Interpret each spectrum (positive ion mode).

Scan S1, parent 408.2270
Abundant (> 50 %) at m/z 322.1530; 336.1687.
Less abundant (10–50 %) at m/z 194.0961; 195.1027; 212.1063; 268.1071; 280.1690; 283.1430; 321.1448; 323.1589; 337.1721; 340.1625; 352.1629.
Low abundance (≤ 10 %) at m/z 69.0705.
Ion C24H30N3O3+, likely [M+H]+ of C24H29N3O3; structure open. (p = 0.94). RT 8.6 min.
Chance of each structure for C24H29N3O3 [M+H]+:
  Variecolorin M, C=CC(C)(C)c1[nH]c2c(CC=C(C)CO)cccc2c1C=C1NC(=O)C(C)NC1=O 0.09
  C=CC(C)(C)c1[nH]c2ccc(CC3OC3(C)C)cc2c1C=C1NC(=O)C(C)NC1=O 0.04
  variecolorin C, C=CC(C)(C)c1[nH]c2ccc(CC(O)C(=C)C)cc2c1C=C1NC(=O)C(C)NC1=O 0.04
  other 0.83

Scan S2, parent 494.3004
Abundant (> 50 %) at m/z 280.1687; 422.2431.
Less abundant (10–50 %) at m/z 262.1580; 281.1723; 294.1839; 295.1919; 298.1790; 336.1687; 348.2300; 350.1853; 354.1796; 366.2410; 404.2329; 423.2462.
Ion C29H40N3O4+, likely [M+H]+ of C29H39N3O4; structure open. (p = 0.94). RT 8.7 min.

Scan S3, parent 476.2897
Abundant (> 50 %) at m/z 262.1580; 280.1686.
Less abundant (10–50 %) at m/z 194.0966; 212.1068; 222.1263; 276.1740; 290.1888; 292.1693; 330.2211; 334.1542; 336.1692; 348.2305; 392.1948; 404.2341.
Ion C29H38N3O3+, likely [M+H]+ of C29H37N3O3; structure open. (p = 0.93). RT 8.7 min.

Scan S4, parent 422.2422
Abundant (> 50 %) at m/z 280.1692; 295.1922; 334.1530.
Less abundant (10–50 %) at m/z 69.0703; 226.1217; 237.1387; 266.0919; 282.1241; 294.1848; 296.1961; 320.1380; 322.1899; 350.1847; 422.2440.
Ion C25H32N3O3+, likely [M+H]+ of C25H31N3O3; structure open. (p = 0.97). RT 8.7 min.

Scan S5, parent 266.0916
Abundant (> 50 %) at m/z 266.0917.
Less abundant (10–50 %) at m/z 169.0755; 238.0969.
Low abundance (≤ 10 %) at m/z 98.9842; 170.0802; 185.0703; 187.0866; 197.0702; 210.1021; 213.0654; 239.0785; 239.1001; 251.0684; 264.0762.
The ion is C15H12N3O2+. May be an in-source fragment. (p = 0.97). RT 8.8 min.

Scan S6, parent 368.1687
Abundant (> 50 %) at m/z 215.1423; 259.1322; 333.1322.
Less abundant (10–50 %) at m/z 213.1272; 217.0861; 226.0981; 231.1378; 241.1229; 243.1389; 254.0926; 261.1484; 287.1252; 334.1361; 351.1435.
Ion C18H26NO7+, likely [M+NH4]+ of C18H22O7; structure open. (p = 0.98). RT 8.8 min.

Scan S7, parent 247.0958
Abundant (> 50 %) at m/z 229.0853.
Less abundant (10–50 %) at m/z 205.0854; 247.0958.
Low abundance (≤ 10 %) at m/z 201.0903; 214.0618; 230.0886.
Ion C14H15O4+, likely [M+H]+ of C14H14O4; structure open. (p = 0.98). RT 8.8 min.
Chance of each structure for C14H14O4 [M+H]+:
  Torachrysone, COc1cc(O)c2c(O)c(C(C)=O)c(C)cc2c1 0.11
  COc1cc(OC)c2c(O)c(C(C)=O)ccc2c1 (in silico) 0.09
  1-(1-hydroxy-3,8-dimethoxynaphthalen-2-yl)ethanone, COc1cc2cccc(OC)c2c(O)c1C(C)=O 0.05
  other 0.75

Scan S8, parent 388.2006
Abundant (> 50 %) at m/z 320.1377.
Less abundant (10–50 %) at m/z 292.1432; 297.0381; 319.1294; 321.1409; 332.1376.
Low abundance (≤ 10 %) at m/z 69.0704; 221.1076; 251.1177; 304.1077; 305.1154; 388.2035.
Ion C24H26N3O2+, likely [M+H]+ of C24H25N3O2; structure open. (p = 0.90). RT 8.8 min.

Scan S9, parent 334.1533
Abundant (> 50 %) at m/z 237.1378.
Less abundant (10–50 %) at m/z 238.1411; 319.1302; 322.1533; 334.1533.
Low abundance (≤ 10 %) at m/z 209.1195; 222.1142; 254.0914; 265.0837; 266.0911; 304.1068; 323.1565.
The ion is C20H20N3O2+. May be an in-source fragment. (p = 0.94). RT 8.8 min.

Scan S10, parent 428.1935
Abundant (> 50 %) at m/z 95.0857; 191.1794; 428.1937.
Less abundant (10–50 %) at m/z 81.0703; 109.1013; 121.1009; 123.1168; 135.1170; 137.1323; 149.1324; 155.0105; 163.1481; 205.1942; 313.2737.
Ion C24H27N3NaO3+, likely [M+Na]+ of C24H27N3O3; structure open. This ion alone may not settle the call. (p = 0.92). RT 8.9 min.

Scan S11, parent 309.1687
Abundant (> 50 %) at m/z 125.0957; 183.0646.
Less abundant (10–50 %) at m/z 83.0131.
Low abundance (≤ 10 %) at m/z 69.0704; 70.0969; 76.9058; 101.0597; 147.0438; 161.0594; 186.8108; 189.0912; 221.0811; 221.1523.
Ion C17H25O5+, likely [M+H]+ of C17H24O5; structure open. (p = 0.90). RT 8.9 min.
Chance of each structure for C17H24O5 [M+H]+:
  Neovasinin, CCC(C)C=C(C)C1OCc2c(oc(=O)c(C)c2O)C1(C)O 0.25
  Penpolonin E, CCC(C)C(O)C(C)=CC1(C)OCc2c1oc(=O)c(C)c2O 0.09
  other 0.66

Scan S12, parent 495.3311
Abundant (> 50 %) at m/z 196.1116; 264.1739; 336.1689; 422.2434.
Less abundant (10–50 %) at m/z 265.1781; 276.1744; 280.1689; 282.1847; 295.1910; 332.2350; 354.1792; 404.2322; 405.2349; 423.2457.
Ion C29H43N4O3+, likely [M+NH4]+ of C29H39N3O3; structure open. (p = 0.98). RT 8.9 min.

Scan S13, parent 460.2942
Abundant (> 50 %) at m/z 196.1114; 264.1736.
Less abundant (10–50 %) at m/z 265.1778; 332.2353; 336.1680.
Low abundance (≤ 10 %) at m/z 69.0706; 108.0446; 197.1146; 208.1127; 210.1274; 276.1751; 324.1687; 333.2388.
Ion C29H38N3O2+, likely [M+H]+ of C29H37N3O2; structure open. (p = 0.96). RT 8.9 min.

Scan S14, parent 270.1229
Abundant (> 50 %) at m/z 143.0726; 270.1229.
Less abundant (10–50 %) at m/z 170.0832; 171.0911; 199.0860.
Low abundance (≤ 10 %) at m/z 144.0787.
The ion is C15H16N3O2+. (p = 0.99). RT 9.0 min.

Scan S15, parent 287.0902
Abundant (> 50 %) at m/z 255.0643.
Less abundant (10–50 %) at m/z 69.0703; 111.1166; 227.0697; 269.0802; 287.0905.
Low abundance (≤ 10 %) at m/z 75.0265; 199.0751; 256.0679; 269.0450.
The ion is C16H15O5+. (p = 1.00). RT 9.0 min.

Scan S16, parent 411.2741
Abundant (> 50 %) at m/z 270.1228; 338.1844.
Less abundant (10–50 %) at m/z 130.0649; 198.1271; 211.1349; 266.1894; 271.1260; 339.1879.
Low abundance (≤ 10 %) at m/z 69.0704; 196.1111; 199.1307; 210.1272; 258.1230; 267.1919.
The ion is C24H35N4O2+. This ion alone may not settle the call. (p = 0.92). RT 9.0 min.

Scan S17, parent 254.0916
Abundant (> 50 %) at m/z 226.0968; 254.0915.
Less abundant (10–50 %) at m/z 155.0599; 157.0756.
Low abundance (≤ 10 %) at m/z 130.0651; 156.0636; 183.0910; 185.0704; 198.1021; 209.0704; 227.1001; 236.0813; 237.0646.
The ion is C14H12N3O2+. (p = 1.00). RT 9.0 min.

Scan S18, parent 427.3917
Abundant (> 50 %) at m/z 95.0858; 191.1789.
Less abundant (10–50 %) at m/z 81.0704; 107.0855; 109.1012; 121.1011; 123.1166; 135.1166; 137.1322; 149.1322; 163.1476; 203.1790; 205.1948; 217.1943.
Ion C30H51O+, likely [M+H]+ of C30H50O; structure open. (p = 0.94). RT 9.0 min.
Chance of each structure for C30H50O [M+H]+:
  Friedelin, CC1C(=O)CCC2C1(C)CCC1C2(C)CCC2(C)C3CC(C)(C)CCC3(C)CCC12C 0.48
  Germanicol, CC1(C)C=C2C3CCC4C5(C)CCC(O)C(C)(C)C5CCC4(C)C3(C)CCC2(C)CC1 0.08
  CC1C(=O)CCC2C1(C)CCC1(C)C3(C)CCC4(C)CCC(C)(C)CC4C3CCC21C 0.05
  CC1CC(C)(C)CC2C1CCC1(C)C3CCC4(C)C(C)C(=O)CCC4C3(C)CCC21C 0.03
  other 0.36

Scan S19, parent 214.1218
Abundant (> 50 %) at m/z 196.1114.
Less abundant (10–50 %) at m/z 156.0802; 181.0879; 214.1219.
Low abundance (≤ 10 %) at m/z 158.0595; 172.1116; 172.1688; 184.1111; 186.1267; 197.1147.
Ion C14H16NO+, likely [M+H]+ of C14H15NO; structure open. (p = 0.90). RT 9.0 min.
Chance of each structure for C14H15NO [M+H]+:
  [6-[(1E)-3-methylbuta-1,3-dienyl]-1H-indol-3-yl]methanol, C=C(C)C=Cc1ccc2c(CO)c[nH]c2c1 0.10
  other 0.90

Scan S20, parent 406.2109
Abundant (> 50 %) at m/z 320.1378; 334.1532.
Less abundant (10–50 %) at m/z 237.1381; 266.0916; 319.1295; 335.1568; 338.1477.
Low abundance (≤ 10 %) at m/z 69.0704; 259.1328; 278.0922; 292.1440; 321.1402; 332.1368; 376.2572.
Ion C24H28N3O3+, likely [M+H]+ of C24H27N3O3; structure open. Class: Indoles and derivatives. (p = 0.96). RT 9.1 min.

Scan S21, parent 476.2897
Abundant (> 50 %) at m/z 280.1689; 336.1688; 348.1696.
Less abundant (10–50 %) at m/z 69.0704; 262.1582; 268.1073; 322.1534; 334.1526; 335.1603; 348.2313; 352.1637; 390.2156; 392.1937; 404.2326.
Ion C29H38N3O3+, likely [M+H]+ of C29H37N3O3; structure open. (p = 0.97). RT 9.1 min.

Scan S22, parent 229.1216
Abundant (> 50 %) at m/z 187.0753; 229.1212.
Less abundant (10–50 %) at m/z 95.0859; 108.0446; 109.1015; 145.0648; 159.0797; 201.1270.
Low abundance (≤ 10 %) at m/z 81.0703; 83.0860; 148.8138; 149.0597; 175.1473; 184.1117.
The ion is C15H17O2+. (p = 1.00). RT 9.1 min.

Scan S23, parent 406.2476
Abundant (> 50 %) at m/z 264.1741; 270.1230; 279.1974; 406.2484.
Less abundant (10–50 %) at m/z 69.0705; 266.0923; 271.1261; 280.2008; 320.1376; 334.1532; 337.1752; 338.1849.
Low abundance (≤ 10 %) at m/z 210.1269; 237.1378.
Ion C25H32N3O2+, likely [M+H]+ of C25H31N3O2; structure open. (p = 0.98). RT 9.1 min.

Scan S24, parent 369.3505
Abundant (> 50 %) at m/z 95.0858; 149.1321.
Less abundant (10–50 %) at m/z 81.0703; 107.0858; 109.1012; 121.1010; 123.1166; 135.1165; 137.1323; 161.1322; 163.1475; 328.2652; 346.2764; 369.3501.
The ion is C27H45+. Class: Steroids and steroid derivatives. (p = 1.00). RT 9.2 min.

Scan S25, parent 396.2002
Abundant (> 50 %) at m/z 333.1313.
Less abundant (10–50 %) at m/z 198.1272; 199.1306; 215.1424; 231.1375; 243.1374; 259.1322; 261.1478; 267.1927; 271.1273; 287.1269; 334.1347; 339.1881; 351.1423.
The ion is C20H30NO7+. (p = 1.00). RT 9.2 min.

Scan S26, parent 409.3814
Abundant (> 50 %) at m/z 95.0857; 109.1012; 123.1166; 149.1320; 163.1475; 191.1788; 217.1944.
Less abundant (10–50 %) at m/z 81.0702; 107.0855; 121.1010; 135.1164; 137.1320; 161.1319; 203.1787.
The ion is C30H49+. (p = 1.00). RT 9.2 min.

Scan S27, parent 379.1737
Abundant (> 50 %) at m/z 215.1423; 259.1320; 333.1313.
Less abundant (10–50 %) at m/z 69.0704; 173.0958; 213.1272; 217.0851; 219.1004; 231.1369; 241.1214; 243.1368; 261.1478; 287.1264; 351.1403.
Ion C20H27O7+, likely [M+H]+ of C20H26O7; structure open. (p = 0.96). RT 9.2 min.

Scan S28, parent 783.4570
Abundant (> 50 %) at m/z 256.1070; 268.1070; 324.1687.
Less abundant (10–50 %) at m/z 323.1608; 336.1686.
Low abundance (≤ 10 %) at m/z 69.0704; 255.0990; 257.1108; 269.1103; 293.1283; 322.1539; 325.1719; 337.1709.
The ion is C48H59N6O4+. (p = 0.98). RT 9.2 min.
Chance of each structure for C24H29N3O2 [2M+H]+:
  Neoechinulin D, C=CC(C)(C)c1[nH]c2cc(CC=C(C)C)ccc2c1C=C1N=C(O)C(C)N=C1O 0.18
  isoechinulin A, C=CC(C)(C)c1[nH]c2ccc(CC=C(C)C)cc2c1C=C1NC(=O)C(C)NC1=O 0.14
  variecolorin G, C=CC(C)(C)c1[nH]c2c(CC=C(C)C)cccc2c1C=C1N=C(O)C(C)N=C1O 0.03
  other 0.65

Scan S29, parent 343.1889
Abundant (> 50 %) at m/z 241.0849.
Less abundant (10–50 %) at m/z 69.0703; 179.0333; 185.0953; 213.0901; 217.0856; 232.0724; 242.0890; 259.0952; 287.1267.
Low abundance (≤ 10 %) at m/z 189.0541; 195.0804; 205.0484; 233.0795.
The ion is C21H27O4+. (p = 0.94). RT 9.2 min.

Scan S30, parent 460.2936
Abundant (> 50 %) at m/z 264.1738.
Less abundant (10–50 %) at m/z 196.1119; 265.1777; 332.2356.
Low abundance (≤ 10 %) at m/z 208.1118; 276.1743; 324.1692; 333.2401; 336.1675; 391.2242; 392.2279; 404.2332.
Ion C29H38N3O2+, likely [M+H]+ of C29H37N3O2; structure open. (p = 0.96). RT 9.3 min.

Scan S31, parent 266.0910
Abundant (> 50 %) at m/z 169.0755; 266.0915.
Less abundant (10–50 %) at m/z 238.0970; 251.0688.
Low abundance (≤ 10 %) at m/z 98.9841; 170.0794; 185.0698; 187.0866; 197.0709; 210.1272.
The ion is C15H12N3O2+. May be an in-source fragment. (p = 0.97). RT 9.3 min.

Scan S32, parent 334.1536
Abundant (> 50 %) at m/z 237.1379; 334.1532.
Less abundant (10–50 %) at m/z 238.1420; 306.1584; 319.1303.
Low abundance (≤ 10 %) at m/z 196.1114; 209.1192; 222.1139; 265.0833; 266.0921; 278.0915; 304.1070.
The ion is C20H20N3O2+. May be an in-source fragment. (p = 0.96). RT 9.3 min.

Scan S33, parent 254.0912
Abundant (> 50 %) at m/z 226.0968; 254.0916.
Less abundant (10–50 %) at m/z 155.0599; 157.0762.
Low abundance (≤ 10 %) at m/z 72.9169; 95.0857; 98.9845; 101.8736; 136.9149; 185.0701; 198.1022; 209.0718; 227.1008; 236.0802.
The ion is C14H12N3O2+. (p = 1.00). RT 9.3 min.

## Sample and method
Listed for the study as a whole: Bacteria, Fungi
Mass spectrometer: Q Exactive Plus
Preparation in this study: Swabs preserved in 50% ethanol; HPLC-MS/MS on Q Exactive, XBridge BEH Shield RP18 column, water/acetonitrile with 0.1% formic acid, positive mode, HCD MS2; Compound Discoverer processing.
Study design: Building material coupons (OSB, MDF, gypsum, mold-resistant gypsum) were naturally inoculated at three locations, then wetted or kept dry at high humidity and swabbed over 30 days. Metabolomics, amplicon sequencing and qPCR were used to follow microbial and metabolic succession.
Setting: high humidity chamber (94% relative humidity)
Material: building material coupon swab
Data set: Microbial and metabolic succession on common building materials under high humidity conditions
Keywords: metabolomics, built environment
Accession: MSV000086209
